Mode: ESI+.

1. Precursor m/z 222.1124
222.1125:100(C12H16NO3+ precursor) 119.0492:75(C8H7O+ loss of C4H9NO2) 178.1227:54(C11H16NO+ loss of CO2)
91.0542:46(C7H7+ loss of C5H9NO3) 135.0441:40(C8H7O2+ loss of C4H9NO) 163.0390:21(C9H7O3+ loss of C3H9N)
118.0413:14(C8H6O+•) 107.0491:7(C7H7O+ loss of C5H9NO2)
ID: The ion is C12H16NO3+. Estimated probability 1.00. Eluted at 3.5 min.

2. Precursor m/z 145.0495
99.0441:100(C5H7O2+ loss of CH2O2) 71.0494:25(C4H7O+ loss of C2H2O3) 127.0390:22(C6H7O3+ loss of H2O)
145.0498:20(C6H9O4+ precursor) 122.0193:10 81.0336:10(C5H5O+ loss of CH2O2 + H2O)
85.0285:9(C4H5O2+ loss of C2H4O2) 121.9662:4
ID: The ion is C6H9O4+. Estimated probability 1.00. Eluted at 3.4 min.

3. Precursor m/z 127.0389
127.0390:100(C6H7O3+ precursor) 109.0284:42(C6H5O2+ loss of H2O) 81.0336:33(C5H5O+ loss of CH2O2)
99.0440:26(C5H7O2+ loss of CO) 71.0494:15(C4H7O+ loss of C2O2) 82.0652:4
85.0285:3(C4H5O2+ loss of C2H2O) 110.0237:3 83.0129:3(C4H3O2+ loss of C2H4O)
84.0444:2 97.0283:2(C5H5O2+ loss of CH2O) 70.0654:2
83.0493:2(C5H7O+ loss of CO2)
ID: The ion is C6H7O3+. Estimated probability 1.00. Eluted at 3.1 min.

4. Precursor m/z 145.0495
99.0441:100(C5H7O2+ loss of CH2O2) 71.0495:24(C4H7O+ loss of C2H2O3) 127.0390:21(C6H7O3+ loss of H2O)
145.0497:15(C6H9O4+ precursor) 81.0337:9(C5H5O+ loss of CH2O2 + H2O) 122.0193:9
85.0285:8(C4H5O2+ loss of C2H4O2)
ID: The ion is C6H9O4+. Estimated probability 1.00. Eluted at 3.6 min.

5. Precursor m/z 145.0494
99.0441:100(C5H7O2+ loss of CH2O2) 71.0494:27(C4H7O+ loss of C2H2O3) 127.0390:20(C6H7O3+ loss of H2O)
145.0496:16(C6H9O4+ precursor) 85.0285:9(C4H5O2+ loss of C2H4O2) 81.0336:9(C5H5O+ loss of CH2O2 + H2O)
122.0193:4
ID: The ion is C6H9O4+. Estimated probability 1.00. Eluted at 3.1 min.

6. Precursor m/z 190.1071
120.0656:100(C4H10NO3+ loss of C4H6O) 102.0550:98(C4H8NO2+ loss of C4H8O2) 74.0603:84(C3H8NO+ loss of C5H8O3)
190.1075:54(C8H16NO4+ precursor) 87.0997:53 184.9563:39
86.0965:38(C5H12N+ loss of C3H4O4) 133.1053:31 172.0969:30(C8H14NO3+ loss of H2O)
144.1216:17 166.9456:14 103.0542:13
74.0239:12(C2H4NO2+ loss of C6H12O2) 132.1018:10(C6H14NO2+ loss of C2H2O2)
ID: The ion is C8H16NO4+. Likely class: Carboxylic acids and derivatives. Estimated probability 1.00. Eluted at 3.4 min.

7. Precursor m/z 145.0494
99.0440:100(C5H7O2+ loss of CH2O2) 71.0494:25(C4H7O+ loss of C2H2O3) 127.0390:22(C6H7O3+ loss of H2O)
145.0496:15(C6H9O4+ precursor) 81.0336:10(C5H5O+ loss of CH2O2 + H2O) 85.0285:8(C4H5O2+ loss of C2H4O2)
122.0192:7
ID: The ion is C6H9O4+. Estimated probability 1.00. Eluted at 3.3 min.

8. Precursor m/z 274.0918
130.0499:100(C5H8NO3+ loss of C6H8O4) 97.0284:92(C5H5O2+ loss of C6H11NO5) 238.0710:52(C11H12NO5+ loss of 2 H2O)
84.0445:39(C4H6NO+ loss of C7H10O6) 142.0499:25(C6H8NO3+ loss of C5H8O4) 192.0656:21(C10H10NO3+ loss of CH6O4)
256.0814:20(C11H14NO6+ loss of H2O) 114.0550:19(C5H8NO2+ loss of C6H8O5) 109.0284:18(C6H5O2+ loss of C5H11NO5)
226.0712:16(C10H12NO5+ loss of CH4O2) 164.0706:14(C9H10NO2+ loss of C2H6O5) 154.0500:11(C7H8NO3+ loss of C4H8O4)
127.0390:7(C6H7O3+ loss of C5H9NO4) 274.0918:6(C11H16NO7+ precursor)
ID: The ion is C11H16NO7+. Likely class: Carboxylic acids and derivatives. Estimated probability 0.99. Eluted at 3.2 min.
Possible structures for C11H17NO8 [M+H-H2O]+ (probability): N-Fructosyl pyroglutamate, O=C(O)C1CCC(=O)N1CC1(O)OC(CO)C(O)C1O, p=0.12; O=C(O)C1CCC(=O)N1CC1(O)OCC(O)C(O)C1O, p=0.07; O=C(CN1C(=O)CCC1C(=O)O)C(O)C(O)C(O)CO, p=0.04; not listed, p=0.77

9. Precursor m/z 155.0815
155.0815:100(C7H11N2O2+ precursor) 70.0654:27(C4H8N+ loss of C3H3NO2) 127.0866:22(C6H11N2O+ loss of CO)
82.0652:10(C5H8N+ loss of C2H3NO2) 99.0916:7(C5H11N2+ loss of C2O2) 85.0397:1(C3H5N2O+ loss of C4H6O)
98.0600:1(C5H8NO+ loss of C2H3NO)
ID: [M+H]+ of C7H10N2O2: Cyclo-prolylglycine, O=C1NCC(=O)N2CCCC12, or an isomer much like it. Likely class: Carboxylic acids and derivatives. Estimated probability 0.92. Eluted at 3.3 min.
Possible structures for C7H10N2O2 [M+H]+ (probability): Cyclo-prolylglycine, O=C1NCC(=O)N2CCCC12, p=0.92; not listed, p=0.08

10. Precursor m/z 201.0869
84.0445:100(C4H6NO+ loss of C4H7NO3) 90.0550:66(C3H8NO2+ loss of C5H5NO2) 155.0815:14(C7H11N2O2+ loss of CH2O2)
201.0870:7(C8H13N2O4+ precursor)
ID: The ion is C8H13N2O4+. Likely class: Carboxylic acids and derivatives. Estimated probability 1.00. Eluted at 3.6 min.

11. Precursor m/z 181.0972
181.0974:100(C9H13N2O2+ precursor) 125.0709:30(C6H9N2O+ loss of C3H4O) 70.0654:28(C4H8N+ loss of C5H5NO2)
153.1021:26(C8H13N2O+ loss of CO) 121.0647:7(C8H9O+ loss of CH4N2O) 93.0698:6(C7H9+ loss of C2H4N2O2)
91.0541:6(C7H7+ loss of C2H6N2O2) 84.0444:5(C4H6NO+ loss of C5H7NO) 166.0626:3
149.0603:3 135.0917:3(C8H11N2+ loss of CH2O2) 163.0390:3
97.0761:3(C5H9N2+ loss of C4H4O2) 103.0540:3(C8H7+ loss of CH6N2O2)
ID: The ion is C9H13N2O2+. Estimated probability 0.99. Eluted at 3.7 min.

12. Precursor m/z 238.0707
109.0284:100(C6H5O2+ loss of C5H7NO3) 192.0654:98(C10H10NO3+ loss of CH2O2) 238.0707:96(C11H12NO5+ precursor)
164.0706:66(C9H10NO2+ loss of C2H2O3) 154.0499:65(C7H8NO3+ loss of C4H4O2) 81.0336:28(C5H5O+ loss of C6H7NO4)
84.0445:24(C4H6NO+ loss of C7H6O4) 142.0499:21(C6H8NO3+ loss of C5H4O2) 114.0550:21(C5H8NO2+ loss of C6H4O3)
97.0284:19(C5H5O2+ loss of C6H7NO3) 126.0550:14(C6H8NO2+ loss of C5H4O3) 147.0440:12(C9H7O2+ loss of C2H5NO3)
108.0444:12(C6H6NO+ loss of C5H6O4) 136.0757:11(C8H10NO+ loss of C3H2O4)
ID: Likely formula C11H11NO5 ([M+H]+, ion C11H12NO5+). Estimated probability 0.80. Eluted at 3.3 min.
Possible structures for C11H11NO5 [M+H]+ (probability): O=C(CN1C(=O)CCC1C(=O)O)c1ccco1, p=0.38; not listed, p=0.62

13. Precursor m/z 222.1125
222.1126:100(C12H16NO3+ precursor) 119.0492:68(C8H7O+ loss of C4H9NO2) 178.1226:49(C11H16NO+ loss of CO2)
91.0542:40(C7H7+ loss of C5H9NO3) 135.0440:34(C8H7O2+ loss of C4H9NO) 163.0390:16(C9H7O3+ loss of C3H9N)
118.0412:13(C8H6O+•) 107.0491:8(C7H7O+ loss of C5H9NO2)
ID: The ion is C12H16NO3+. Estimated probability 1.00. Eluted at 3.2 min.

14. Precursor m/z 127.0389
127.0391:100(C6H7O3+ precursor) 109.0285:40(C6H5O2+ loss of H2O) 81.0337:30(C5H5O+ loss of CH2O2)
99.0441:23(C5H7O2+ loss of CO) 71.0494:13(C4H7O+ loss of C2O2) 85.0286:4(C4H5O2+ loss of C2H2O)
83.0129:3(C4H3O2+ loss of C2H4O) 110.0238:2 97.0287:2(C5H5O2+ loss of CH2O)
83.0494:2(C5H7O+ loss of CO2)
ID: The ion is C6H7O3+. Estimated probability 1.00. Eluted at 3.6 min.

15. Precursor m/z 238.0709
192.0655:100(C10H10NO3+ loss of CH2O2) 109.0284:99(C6H5O2+ loss of C5H7NO3) 238.0710:94(C11H12NO5+ precursor)
164.0706:68(C9H10NO2+ loss of C2H2O3) 154.0499:65(C7H8NO3+ loss of C4H4O2) 81.0336:27(C5H5O+ loss of C6H7NO4)
84.0445:21(C4H6NO+ loss of C7H6O4) 97.0285:19(C5H5O2+ loss of C6H7NO3) 126.0550:13(C6H8NO2+ loss of C5H4O3)
147.0441:12(C9H7O2+ loss of C2H5NO3) 108.0444:12(C6H6NO+ loss of C5H6O4) 114.0550:10(C5H8NO2+ loss of C6H4O3)
136.0758:10(C8H10NO+ loss of C3H2O4) 146.0601:9(C9H8NO+ loss of C2H4O4)
ID: Likely formula C11H11NO5 ([M+H]+, ion C11H12NO5+). Likely class: Carboxylic acids and derivatives. Estimated probability 0.80. Eluted at 3.2 min.
Possible structures for C11H11NO5 [M+H]+ (probability): O=C(CN1C(=O)CCC1C(=O)O)c1ccco1, p=0.38; not listed, p=0.62

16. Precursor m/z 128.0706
128.0706:100(C6H10NO2+ precursor) 82.0653:77(C5H8N+ loss of CH2O2) 86.0601:26(C4H8NO+ loss of C2H2O)
110.0601:20(C6H8NO+ loss of H2O) 100.0757:20(C5H10NO+ loss of CO) 105.0033:12
100.0243:9 110.0316:6 80.0496:6(C5H6N+ loss of CH4O2)
82.0369:4 118.0348:4 100.0474:3
83.0493:3(C5H7O+ loss of CH3NO) 72.0446:3(C3H6NO+ loss of C3H4O)
ID: The ion is C6H10NO2+. Estimated probability 1.00. Eluted at 3.2 min.

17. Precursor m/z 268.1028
106.0499:100(C3H8NO3+ loss of C6H10O5) 268.1026:91(C9H18NO8+ precursor) 117.0547:60(C5H9O3+ loss of C4H9NO5)
99.0441:44(C5H7O2+ loss of C4H11NO6) 136.0619:38 118.0499:30(C4H8NO3+ loss of C5H10O5)
222.0973:28(C8H16NO6+ loss of CH2O2) 204.0867:21(C8H14NO5+ loss of CH2O2 + H2O) 88.0394:15(C3H6NO2+ loss of C6H12O6)
116.0343:11(C4H6NO3+ loss of C5H12O5) 186.0765:10(C8H12NO4+ loss of CH6O4) 158.0813:9(C7H12NO3+ loss of C2H6O5)
86.0601:7(C4H8NO+ loss of C5H10O7) 71.0494:7(C4H7O+ loss of C5H11NO7)
ID: The ion is C9H18NO8+. Likely class: Carboxylic acids and derivatives. Estimated probability 1.00. Eluted at 3.2 min.

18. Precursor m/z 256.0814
97.0284:100(C5H5O2+ loss of C6H9NO4) 130.0499:11(C5H8NO3+ loss of C6H6O3) 142.0499:11(C6H8NO3+ loss of C5H6O3)
114.0550:11(C5H8NO2+ loss of C6H6O4) 84.0445:10(C4H6NO+ loss of C7H8O5) 238.0709:10(C11H12NO5+ loss of H2O)
256.0807:8(C11H14NO6+ precursor) 192.0656:7(C10H10NO3+ loss of CH2O2 + H2O) 226.0710:7(C10H12NO5+ loss of CH2O)
109.0284:5(C6H5O2+ loss of C5H9NO4) 127.0389:5(C6H7O3+ loss of C5H7NO3)
ID: The ion is C11H14NO6+. Likely class: Carboxylic acids and derivatives. Estimated probability 0.99. Eluted at 3.3 min.

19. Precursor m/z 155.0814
155.0815:100(C7H11N2O2+ precursor) 70.0654:29(C4H8N+ loss of C3H3NO2) 127.0866:23(C6H11N2O+ loss of CO)
82.0653:12(C5H8N+ loss of C2H3NO2) 99.0917:8(C5H11N2+ loss of C2O2) 98.0601:2(C5H8NO+ loss of C2H3NO)
111.0553:1(C5H7N2O+ loss of C2H4O) 85.0396:1(C3H5N2O+ loss of C4H6O) 72.9373:1
ID: [M+H]+ of C7H10N2O2: Cyclo-prolylglycine, O=C1NCC(=O)N2CCCC12, or an isomer much like it. Likely class: Carboxylic acids and derivatives. Estimated probability 0.91. Eluted at 3.4 min.
Possible structures for C7H10N2O2 [M+H]+ (probability): Cyclo-prolylglycine, O=C1NCC(=O)N2CCCC12, p=0.91; not listed, p=0.09

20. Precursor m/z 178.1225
178.1226:100(C11H16NO+ precursor) 119.0491:75(C8H7O+ loss of C3H9N) 91.0542:41(C7H7+ loss of C4H9NO)
86.0601:25(C4H8NO+ loss of C7H8) 132.0655:19 150.0550:8
114.0550:6 172.9419:6 88.0393:4
ID: The ion is C11H16NO+. Estimated probability 1.00. Eluted at 3.3 min.

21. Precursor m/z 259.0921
130.0500:100(C5H8NO3+ loss of C5H7NO3) 84.0445:82(C4H6NO+ loss of C6H9NO5) 186.0346:62
84.0808:32(C5H10N+ loss of C5H5NO6) 70.0654:27(C4H8N+ loss of C6H7NO6) 86.0966:20(C5H12N+ loss of C5H3NO6)
171.0113:19 259.0911:18(C10H15N2O6+ precursor) 116.0706:14(C5H10NO2+ loss of C5H5NO4)
213.0874:13(C9H13N2O4+ loss of CH2O2) 72.0811:11(C4H10N+ loss of C6H5NO6) 241.0653:10
130.0866:6(C6H12NO2+ loss of C4H3NO4) 181.0970:6(C9H13N2O2+ loss of CH2O4)
ID: The ion is C10H15N2O6+. Likely class: Carboxylic acids and derivatives. Estimated probability 0.92. Eluted at 3.2 min.

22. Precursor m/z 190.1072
102.0550:100(C4H8NO2+ loss of C4H8O2) 120.0656:88(C4H10NO3+ loss of C4H6O) 74.0603:69(C3H8NO+ loss of C5H8O3)
130.0499:34(C5H8NO3+ loss of C3H8O) 190.1074:26(C8H16NO4+ precursor) 84.0445:23(C4H6NO+ loss of C4H10O3)
172.0969:15(C8H14NO3+ loss of H2O) 184.9563:15 74.0239:12(C2H4NO2+ loss of C6H12O2)
103.0542:8 71.0495:7(C4H7O+ loss of C4H9NO3) 166.9456:7
87.0998:5 86.0601:5(C4H8NO+ loss of C4H8O3)
ID: The ion is C8H16NO4+. Estimated probability 1.00. Eluted at 3.6 min.

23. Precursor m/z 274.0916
130.0499:100(C5H8NO3+ loss of C6H8O4) 97.0284:90(C5H5O2+ loss of C6H11NO5) 238.0709:54(C11H12NO5+ loss of 2 H2O)
84.0445:34(C4H6NO+ loss of C7H10O6) 142.0499:22(C6H8NO3+ loss of C5H8O4) 192.0654:21(C10H10NO3+ loss of CH6O4)
256.0813:20(C11H14NO6+ loss of H2O) 114.0549:18(C5H8NO2+ loss of C6H8O5) 226.0710:17(C10H12NO5+ loss of CH4O2)
109.0284:15(C6H5O2+ loss of C5H11NO5) 164.0706:13(C9H10NO2+ loss of C2H6O5) 154.0499:11(C7H8NO3+ loss of C4H8O4)
274.0912:7(C11H16NO7+ precursor) 127.0390:6(C6H7O3+ loss of C5H9NO4)
ID: The ion is C11H16NO7+. Likely class: Carboxylic acids and derivatives. Estimated probability 0.99. Eluted at 3.4 min.
Possible structures for C11H17NO8 [M+H-H2O]+ (probability): N-Fructosyl pyroglutamate, O=C(O)C1CCC(=O)N1CC1(O)OC(CO)C(O)C1O, p=0.12; O=C(O)C1CCC(=O)N1CC1(O)OCC(O)C(O)C1O, p=0.07; O=C(CN1C(=O)CCC1C(=O)O)C(O)C(O)C(O)CO, p=0.04; not listed, p=0.77

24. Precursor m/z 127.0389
127.0390:100(C6H7O3+ precursor) 109.0285:37(C6H5O2+ loss of H2O) 81.0337:30(C5H5O+ loss of CH2O2)
99.0441:28(C5H7O2+ loss of CO) 71.0494:15(C4H7O+ loss of C2O2) 85.0286:3(C4H5O2+ loss of C2H2O)
110.0236:2 83.0129:2(C4H3O2+ loss of C2H4O) 83.0494:2(C5H7O+ loss of CO2)
97.0285:2(C5H5O2+ loss of CH2O)
ID: The ion is C6H7O3+. Estimated probability 1.00. Eluted at 3.4 min.

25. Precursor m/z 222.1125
222.1125:100(C12H16NO3+ precursor) 119.0491:71(C8H7O+ loss of C4H9NO2) 178.1226:53(C11H16NO+ loss of CO2)
91.0542:42(C7H7+ loss of C5H9NO3) 135.0440:39(C8H7O2+ loss of C4H9NO) 163.0390:18(C9H7O3+ loss of C3H9N)
118.0412:11(C8H6O+•) 107.0492:6(C7H7O+ loss of C5H9NO2)
ID: The ion is C12H16NO3+. Estimated probability 1.00. Eluted at 3.4 min.

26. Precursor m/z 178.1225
178.1226:100(C11H16NO+ precursor) 119.0492:82(C8H7O+ loss of C3H9N) 91.0542:45(C7H7+ loss of C4H9NO)
150.0551:8 172.9417:5
ID: The ion is C11H16NO+. Estimated probability 1.00. Eluted at 3.6 min.
Possible structures for C11H16NO [M]+ (probability): [(E)-2-(4-hydroxyphenyl)ethenyl]-trimethylazanium, C[N+](C)(C)C=Cc1ccc(O)cc1, p=0.12; trimethyl(phenacyl)azanium, C[N+](C)(C)CC(=O)c1ccccc1, p=0.10; trimethyl-(4-methylbenzoyl)azanium, Cc1ccc(C(=O)[N+](C)(C)C)cc1, p=0.06; (2-formylphenyl)methyl-trimethylazanium, C[N+](C)(C)Cc1ccccc1C=O, p=0.05; not listed, p=0.67

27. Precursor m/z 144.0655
98.0600:100(C5H8NO+ loss of CH2O2) 144.0655:70(C6H10NO3+ precursor) 85.0285:24(C4H5O2+ loss of C2H5NO)
99.0440:20(C5H7O2+ loss of CH3NO) 116.9719:15 84.9598:6
126.0550:5(C6H8NO2+ loss of H2O) 71.0494:5(C4H7O+ loss of C2H3NO2) 127.0389:5(C6H7O3+ loss of NH3)
84.0444:4(C4H6NO+ loss of C2H4O2)
ID: The ion is C6H10NO3+. Estimated probability 1.00. Eluted at 3.3 min.

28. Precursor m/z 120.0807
120.0807:100(C8H10N+ precursor) 103.0542:38(C8H7+ loss of NH3) 93.0699:10(C7H9+ loss of HCN)
91.0542:4(C7H7+ loss of CH3N) 95.0490:2
ID: The ion is C8H10N+. Estimated probability 1.00. Eluted at 3.7 min.

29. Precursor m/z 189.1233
86.0965:100(C5H12N+ loss of C3H5NO3) 132.1019:43(C6H14NO2+ loss of C2H3NO) 143.1179:24(C7H15N2O+ loss of CH2O2)
ID: Likely formula C8H16N2O3 ([M+H]+, ion C8H17N2O3+). Estimated probability 0.98. Eluted at 3.4 min.
Possible structures for C8H16N2O3 [M+H]+ (probability): Gly-Ile, CCC(C)C(NC(=O)CN)C(=O)O, p=0.16; Gly-Leu, CC(C)CC(NC(=O)CN)C(=O)O, p=0.12; not listed, p=0.72

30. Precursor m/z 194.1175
194.1178:100(C11H16NO2+ precursor) 135.0440:98(C8H7O2+ loss of C3H9N) 107.0491:12(C7H7O+ loss of C4H9NO)
148.0605:7
ID: The ion is C11H16NO2+. Estimated probability 1.00. Eluted at 3.3 min.

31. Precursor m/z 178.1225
178.1227:100(C11H16NO+ precursor) 119.0492:78(C8H7O+ loss of C3H9N) 91.0542:43(C7H7+ loss of C4H9NO)
150.0551:6 172.9417:5 86.0601:4(C4H8NO+ loss of C7H8)
ID: The ion is C11H16NO+. Estimated probability 1.00. Eluted at 3.5 min.
Possible structures for C11H16NO [M]+ (probability): [(E)-2-(4-hydroxyphenyl)ethenyl]-trimethylazanium, C[N+](C)(C)C=Cc1ccc(O)cc1, p=0.12; trimethyl(phenacyl)azanium, C[N+](C)(C)CC(=O)c1ccccc1, p=0.10; trimethyl-(4-methylbenzoyl)azanium, Cc1ccc(C(=O)[N+](C)(C)C)cc1, p=0.06; (2-formylphenyl)methyl-trimethylazanium, C[N+](C)(C)Cc1ccccc1C=O, p=0.05; not listed, p=0.67

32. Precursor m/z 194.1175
135.0440:100(C8H7O2+ loss of C3H9N) 194.1176:99(C11H16NO2+ precursor) 107.0492:12(C7H7O+ loss of C4H9NO)
148.0756:6(C9H10NO+ loss of C2H6O) 84.0445:5(C4H6NO+ loss of C7H10O) 130.0498:4
ID: The ion is C11H16NO2+. Estimated probability 0.99. Eluted at 3.1 min.

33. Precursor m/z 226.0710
130.0499:100(C5H8NO3+ loss of C5H4O2) 97.0284:67(C5H5O2+ loss of C5H7NO3) 84.0445:59(C4H6NO+ loss of C6H6O4)
226.0706:5(C10H12NO5+ precursor)
ID: The ion is C10H12NO5+. Likely class: Carboxylic acids and derivatives. Estimated probability 1.00. Eluted at 3.3 min.

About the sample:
Sample origin: Ampelomyces
MS platform: Q Exactive
Preparation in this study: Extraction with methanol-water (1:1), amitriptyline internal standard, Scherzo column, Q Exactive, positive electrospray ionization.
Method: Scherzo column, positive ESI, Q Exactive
Extract: methanol-water (1:1)
Material: fungal Filtrate
Project: Tomato Endophyte Positive Mode
